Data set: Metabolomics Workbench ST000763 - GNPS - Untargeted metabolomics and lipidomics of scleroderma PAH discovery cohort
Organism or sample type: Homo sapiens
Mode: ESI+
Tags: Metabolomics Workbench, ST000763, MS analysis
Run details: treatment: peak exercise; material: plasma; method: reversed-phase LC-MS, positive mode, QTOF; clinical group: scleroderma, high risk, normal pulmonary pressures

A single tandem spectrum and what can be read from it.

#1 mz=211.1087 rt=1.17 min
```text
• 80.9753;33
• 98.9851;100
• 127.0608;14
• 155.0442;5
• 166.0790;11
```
Ion C8H20O4P+, likely [M+H]+ of C8H19O4P; structure open. Likely class: Organic phosphoric acids and derivatives.
Possible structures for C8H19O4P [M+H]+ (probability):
Di-n-butyl phosphate, CCCCOP(=O)(O)OCCCC (13%)
something else (87%)
Peaks:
98.9851 H4O4P+
